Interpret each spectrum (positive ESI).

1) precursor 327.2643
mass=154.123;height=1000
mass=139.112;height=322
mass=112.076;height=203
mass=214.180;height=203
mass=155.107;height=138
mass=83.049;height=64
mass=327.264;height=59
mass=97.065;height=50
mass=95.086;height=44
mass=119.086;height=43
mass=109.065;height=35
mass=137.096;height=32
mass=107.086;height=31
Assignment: Ion formula C18H35N2O3+; adduct and structure open. Elutes at 7.2 min.
Peak formulas, by exact mass: 327.264 precursor; 214.180 C12H24NO2+ (loss of C6H11NO); 155.107 C9H15O2+ (loss of C9H20N2O); 154.123 C9H16NO+ (loss of C9H19NO2); 139.112 C9H15O+ (loss of C9H20N2O2); 119.086 C9H11+; 112.076 C6H10NO+; 97.065 C6H9O+; 95.086 C7H11+; 83.049 C5H7O+

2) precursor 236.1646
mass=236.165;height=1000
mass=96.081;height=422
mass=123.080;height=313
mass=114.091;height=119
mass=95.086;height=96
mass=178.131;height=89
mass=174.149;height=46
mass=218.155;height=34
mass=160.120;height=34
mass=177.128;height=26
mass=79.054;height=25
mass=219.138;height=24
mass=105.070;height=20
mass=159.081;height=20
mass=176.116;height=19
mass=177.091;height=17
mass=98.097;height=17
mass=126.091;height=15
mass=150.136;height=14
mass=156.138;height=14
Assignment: Ion formula C14H22NO2+; adduct and structure open. Elutes at 7.2 min.
Peak formulas, by exact mass: 236.165 precursor; 219.138 C14H19O2+ (loss of NH3); 218.155 C14H20NO+ (loss of H2O); 177.128 C12H17O+ (loss of C2H5NO); 177.091 C11H13O2+ (loss of C3H9N); 159.081 C11H11O+ (loss of C3H11NO); 123.080 C8H11O+ (loss of C6H11NO); 114.091 C6H12NO+ (loss of C8H10O); 105.070 C8H9+ (loss of C6H13NO2); 96.081 C6H10N+ (loss of C8H12O2); 95.086 C7H11+ (loss of C7H11NO2); 79.054 C6H7+ (loss of C8H15NO2)

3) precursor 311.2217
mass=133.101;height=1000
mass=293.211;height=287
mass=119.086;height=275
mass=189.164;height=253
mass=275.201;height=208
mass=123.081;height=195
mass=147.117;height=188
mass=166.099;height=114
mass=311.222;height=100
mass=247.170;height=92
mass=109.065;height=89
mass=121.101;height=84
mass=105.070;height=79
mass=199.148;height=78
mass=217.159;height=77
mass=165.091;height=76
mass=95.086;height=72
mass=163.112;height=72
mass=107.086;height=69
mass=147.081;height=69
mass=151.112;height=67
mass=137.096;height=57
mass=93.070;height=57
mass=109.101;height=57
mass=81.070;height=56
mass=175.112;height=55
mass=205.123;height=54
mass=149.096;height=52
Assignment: Ion formula C18H31O4+; adduct and structure open. Elutes at 7.2 min.
Peak formulas, by exact mass: 311.222 precursor; 293.211 C18H29O3+ (loss of H2O); 275.201 C18H27O2+ (loss of 2 H2O); 247.170 C16H23O2+ (loss of C2H8O2); 217.159 C15H21O+ (loss of C3H10O3); 199.148 C15H19+ (loss of C3H12O4); 189.164 C14H21+ (loss of C4H10O4); 166.099 C10H14O2+•; 165.091 C10H13O2+ (loss of C8H18O2); 163.112 C11H15O+ (loss of C7H16O3); 151.112 C10H15O+ (loss of C8H16O3); 149.096 C10H13O+ (loss of C8H18O3); 147.117 C11H15+ (loss of C7H16O4); 147.081 C10H11O+ (loss of C8H20O3); 137.096 C9H13O+ (loss of C9H18O3); 133.101 C10H13+ (loss of C8H18O4); 123.081 C8H11O+ (loss of C10H20O3); 119.086 C9H11+ (loss of C9H20O4); 109.101 C8H13+; 109.065 C7H9O+; 107.086 C8H11+; 105.070 C8H9+; 95.086 C7H11+; 93.070 C7H9+; 81.070 C6H9+

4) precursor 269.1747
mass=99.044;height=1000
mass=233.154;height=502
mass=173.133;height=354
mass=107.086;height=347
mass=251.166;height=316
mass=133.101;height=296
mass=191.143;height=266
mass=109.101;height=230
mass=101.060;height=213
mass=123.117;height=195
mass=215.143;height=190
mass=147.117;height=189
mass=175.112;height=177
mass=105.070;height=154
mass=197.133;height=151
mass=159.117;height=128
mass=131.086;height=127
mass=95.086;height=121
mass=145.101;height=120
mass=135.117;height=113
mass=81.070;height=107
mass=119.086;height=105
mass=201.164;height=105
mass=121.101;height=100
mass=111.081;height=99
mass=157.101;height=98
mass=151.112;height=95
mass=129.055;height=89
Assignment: Ion formula C15H25O4+; adduct and structure open. Elutes at 7.2 min.
Peak formulas, by exact mass: 233.154 C15H21O2+ (loss of 2 H2O); 215.143 C15H19O+ (loss of 3 H2O); 197.133 C15H17+ (loss of H8O4); 191.143 C13H19O+ (loss of C2H6O3); 175.112 C12H15O+ (loss of C3H10O3); 173.133 C13H17+ (loss of C2H8O4); 159.117 C12H15+ (loss of C3H10O4); 157.101 C12H13+ (loss of C3H12O4); 151.112 C10H15O+ (loss of C5H10O3); 147.117 C11H15+ (loss of C4H10O4); 145.101 C11H13+ (loss of C4H12O4); 135.117 C10H15+ (loss of C5H10O4); 133.101 C10H13+ (loss of C5H12O4); 131.086 C10H11+ (loss of C5H14O4); 129.055 C6H9O3+ (loss of C9H16O); 123.117 C9H15+ (loss of C6H10O4); 119.086 C9H11+ (loss of C6H14O4); 111.081 C7H11O+ (loss of C8H14O3); 109.101 C8H13+ (loss of C7H12O4); 107.086 C8H11+ (loss of C7H14O4); 105.070 C8H9+ (loss of C7H16O4); 101.060 C5H9O2+ (loss of C10H16O2); 99.044 C5H7O2+ (loss of C10H18O2); 95.086 C7H11+ (loss of C8H14O4); 81.070 C6H9+ (loss of C9H16O4)

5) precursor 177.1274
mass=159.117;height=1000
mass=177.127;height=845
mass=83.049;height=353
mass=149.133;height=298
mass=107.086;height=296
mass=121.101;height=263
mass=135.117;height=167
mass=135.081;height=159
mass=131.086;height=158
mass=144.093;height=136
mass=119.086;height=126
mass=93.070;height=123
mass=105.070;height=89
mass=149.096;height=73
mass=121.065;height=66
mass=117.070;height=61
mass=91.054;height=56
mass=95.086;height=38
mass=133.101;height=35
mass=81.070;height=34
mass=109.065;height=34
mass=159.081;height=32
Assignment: Ion formula C12H17O+; adduct and structure open. Elutes at 7.2 min.
Peak formulas, by exact mass: 177.127 precursor; 159.117 C12H15+ (loss of H2O); 149.133 C11H17+ (loss of CO); 149.096 C10H13O+ (loss of C2H4); 144.093 C11H12+•; 135.117 C10H15+ (loss of C2H2O); 135.081 C9H11O+ (loss of C3H6); 131.086 C10H11+ (loss of C2H6O); 121.065 C8H9O+ (loss of C4H8); 119.086 C9H11+ (loss of C3H6O); 117.070 C9H9+ (loss of C3H8O); 107.086 C8H11+ (loss of C4H6O); 105.070 C8H9+ (loss of C4H8O); 93.070 C7H9+ (loss of C5H8O); 91.054 C7H7+ (loss of C5H10O); 83.049 C5H7O+ (loss of C7H10)

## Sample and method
Source given for the study: environmental samples
Mass spectrometer: Q Exactive
Study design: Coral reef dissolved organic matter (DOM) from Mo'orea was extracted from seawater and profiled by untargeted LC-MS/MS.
Setting: coral reef, Mo'orea
Material: seawater DOM (PPL extract)
Method: Q Exactive LC-MS/MS, PPL extract
Title: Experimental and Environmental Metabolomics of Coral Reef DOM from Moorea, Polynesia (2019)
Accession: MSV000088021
